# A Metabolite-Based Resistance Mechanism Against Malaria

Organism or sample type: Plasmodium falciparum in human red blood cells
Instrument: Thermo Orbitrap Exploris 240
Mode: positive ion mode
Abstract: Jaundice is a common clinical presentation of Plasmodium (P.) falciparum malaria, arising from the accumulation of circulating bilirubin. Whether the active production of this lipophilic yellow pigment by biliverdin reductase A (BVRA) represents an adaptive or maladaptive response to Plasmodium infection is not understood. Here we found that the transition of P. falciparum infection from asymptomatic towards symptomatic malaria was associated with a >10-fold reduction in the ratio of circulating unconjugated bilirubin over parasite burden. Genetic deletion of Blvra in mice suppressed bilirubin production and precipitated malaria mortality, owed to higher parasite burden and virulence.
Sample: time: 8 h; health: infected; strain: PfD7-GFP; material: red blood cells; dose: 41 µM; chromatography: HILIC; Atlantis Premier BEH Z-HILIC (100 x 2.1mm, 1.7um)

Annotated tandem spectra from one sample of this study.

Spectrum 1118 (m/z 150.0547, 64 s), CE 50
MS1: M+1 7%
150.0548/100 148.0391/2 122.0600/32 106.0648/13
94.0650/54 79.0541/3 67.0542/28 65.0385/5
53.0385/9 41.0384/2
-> Assigned ions: 122.0600 C7H8NO+, 94.0650 C6H8N+, 67.0542 C5H7+. Ion formula C8H8NO2+; adduct and structure open. Class: Pyridines and derivatives.

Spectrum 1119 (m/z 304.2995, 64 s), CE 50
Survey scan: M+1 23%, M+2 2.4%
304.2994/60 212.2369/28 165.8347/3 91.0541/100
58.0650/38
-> Ion formula C21H38N+; adduct and structure open. Class: Benzene and substituted derivatives.

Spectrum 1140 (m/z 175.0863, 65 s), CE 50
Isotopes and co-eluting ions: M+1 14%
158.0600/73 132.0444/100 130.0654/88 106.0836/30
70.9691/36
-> Ion C10H11N2O+, likely [M+H]+ of C10H10N2O; structure open.
Ranked candidates for C10H10N2O [M+H]+: 34% indole-3-acetamide, NC(=O)Cc1c[nH]c2ccccc12 | 66% other

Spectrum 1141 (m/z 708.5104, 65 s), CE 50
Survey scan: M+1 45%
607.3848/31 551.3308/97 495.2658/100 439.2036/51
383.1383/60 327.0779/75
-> Unassigned.

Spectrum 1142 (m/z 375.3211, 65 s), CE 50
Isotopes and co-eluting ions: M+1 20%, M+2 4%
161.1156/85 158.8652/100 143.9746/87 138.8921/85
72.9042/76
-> Unassigned.

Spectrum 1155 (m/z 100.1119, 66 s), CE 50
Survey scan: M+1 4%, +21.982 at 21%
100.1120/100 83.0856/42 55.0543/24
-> Peaks explained: 83.0856 C6H11+, 55.0543 C4H7+. Ion formula C6H14N+; adduct and structure open.

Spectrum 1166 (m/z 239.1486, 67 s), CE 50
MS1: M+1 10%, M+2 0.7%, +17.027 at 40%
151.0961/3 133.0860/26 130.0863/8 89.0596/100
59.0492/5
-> Ion formula C10H23O6+; adduct and structure open.

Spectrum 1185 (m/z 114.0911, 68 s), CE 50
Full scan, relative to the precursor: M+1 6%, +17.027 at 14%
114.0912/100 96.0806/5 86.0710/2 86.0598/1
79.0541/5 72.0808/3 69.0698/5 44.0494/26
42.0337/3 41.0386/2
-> Fragment formulas: 96.0806 C6H10N+, 79.0541 C6H7+, 72.0808 C4H10N+, 69.0698 C5H9+, 44.0494 C2H6N+, 42.0337 C2H4N+. Ion formula C6H12NO+; adduct and structure open.

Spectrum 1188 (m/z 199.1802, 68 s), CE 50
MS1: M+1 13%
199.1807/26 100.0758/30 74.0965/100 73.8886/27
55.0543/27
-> Ion C11H23N2O+, likely [M+H]+ of C11H22N2O; structure open. Class: Organic carbonic acids and derivatives.
Ranked candidates for C11H22N2O [M+H]+: 49% 3-cyclohexyl-1,1-diethylurea, CCN(CC)C(=O)NC1CCCCC1 | 51% other

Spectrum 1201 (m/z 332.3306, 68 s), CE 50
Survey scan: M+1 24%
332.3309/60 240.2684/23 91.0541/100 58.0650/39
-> Benzyl-dimethyl-tetradecylammonium, CCCCCCCCCCCCCC[N+](C)(C)Cc1ccccc1 or a close isomer (C23H42N, [M]+).
Ranked candidates for C23H42N [M]+: 97% Benzyl-dimethyl-tetradecylammonium, CCCCCCCCCCCCCC[N+](C)(C)Cc1ccccc1 | 3% other

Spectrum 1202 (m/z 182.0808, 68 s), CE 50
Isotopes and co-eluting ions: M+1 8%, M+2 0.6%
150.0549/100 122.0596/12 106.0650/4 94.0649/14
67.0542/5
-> Peaks explained: 150.0549 C8H8NO2+, 94.0649 C6H8N+. Ion C9H12NO3+, likely [M+H]+ of C9H11NO3; structure open.
Ranked candidates for C9H11NO3 [M+H]+: 13% 3-hydroxy-5-(methoxymethyl)-2-methylpyridine-4-carbaldehyde, COCc1cnc(C)c(O)c1C=O | 7% 1-methoxy-6-methyl-1,3-dihydrofuro[3,4-c]pyridin-7-ol, COC1OCc2cnc(C)c(O)c21 | 80% other

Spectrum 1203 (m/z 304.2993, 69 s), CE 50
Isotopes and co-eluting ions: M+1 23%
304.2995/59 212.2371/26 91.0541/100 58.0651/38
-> Assigned ions: 212.2371 C14H30N+, 91.0541 C7H7+, 58.0651 C3H8N+. Ion formula C21H38N+; adduct and structure open. Class: Benzene and substituted derivatives.

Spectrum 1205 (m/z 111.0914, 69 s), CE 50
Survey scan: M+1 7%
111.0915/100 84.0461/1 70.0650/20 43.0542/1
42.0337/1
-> Fragments: 70.0650 C4H8N+, 43.0542 C3H7+, 42.0337 C2H4N+. Ion formula C6H11N2+; adduct and structure open.

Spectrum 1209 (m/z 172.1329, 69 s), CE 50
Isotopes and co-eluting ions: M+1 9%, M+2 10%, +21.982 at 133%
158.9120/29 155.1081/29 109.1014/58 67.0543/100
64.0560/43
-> Ion formula C9H18NO2+; adduct and structure open.

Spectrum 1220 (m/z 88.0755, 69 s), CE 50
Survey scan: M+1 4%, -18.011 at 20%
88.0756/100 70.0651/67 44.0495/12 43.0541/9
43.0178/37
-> Assigned ions: 70.0651 C4H8N+, 43.0178 C2H3O+. Ion C4H10NO+, likely [M+H]+ of C4H9NO; structure open.
Ranked candidates for C4H9NO [M+H]+: 6% Dimethylacetamide, CC(=O)N(C)C | 5% 3-aminobutan-2-one, CC(=O)C(C)N | 89% other

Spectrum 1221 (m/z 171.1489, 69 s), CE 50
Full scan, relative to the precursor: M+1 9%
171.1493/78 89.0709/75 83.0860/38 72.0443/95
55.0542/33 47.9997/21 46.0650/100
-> Best structure, with high confidence: 3-Cyclohexyl-1,1-dimethylurea, CN(C)C(=O)NC1CCCCC1 (C9H18N2O, [M+H]+). Class: Organic carbonic acids and derivatives.
Ranked candidates for C9H18N2O [M+H]+: 92% 3-Cyclohexyl-1,1-dimethylurea, CN(C)C(=O)NC1CCCCC1 | 8% other

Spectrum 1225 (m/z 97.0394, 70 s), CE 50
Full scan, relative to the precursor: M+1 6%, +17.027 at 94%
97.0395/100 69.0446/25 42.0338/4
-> Ion C4H5N2O+, likely [M+H]+ of C4H4N2O; structure open.
Ranked candidates for C4H4N2O [M+H]+: 49% 1H-imidazole-5-carbaldehyde, O=Cc1cnc[nH]1 | 51% other

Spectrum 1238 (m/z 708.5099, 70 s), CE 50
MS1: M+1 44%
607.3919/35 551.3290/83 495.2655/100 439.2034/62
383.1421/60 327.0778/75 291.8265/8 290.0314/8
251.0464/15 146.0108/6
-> Unknown.

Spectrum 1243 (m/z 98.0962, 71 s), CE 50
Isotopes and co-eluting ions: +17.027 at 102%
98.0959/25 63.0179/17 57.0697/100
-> Ion formula C6H12N+; adduct and structure open.

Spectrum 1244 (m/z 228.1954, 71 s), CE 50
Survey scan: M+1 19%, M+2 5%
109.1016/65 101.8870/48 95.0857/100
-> Peaks explained: 109.1016 C8H13+, 95.0857 C7H11+. Ion formula C13H26NO2+; adduct and structure open.
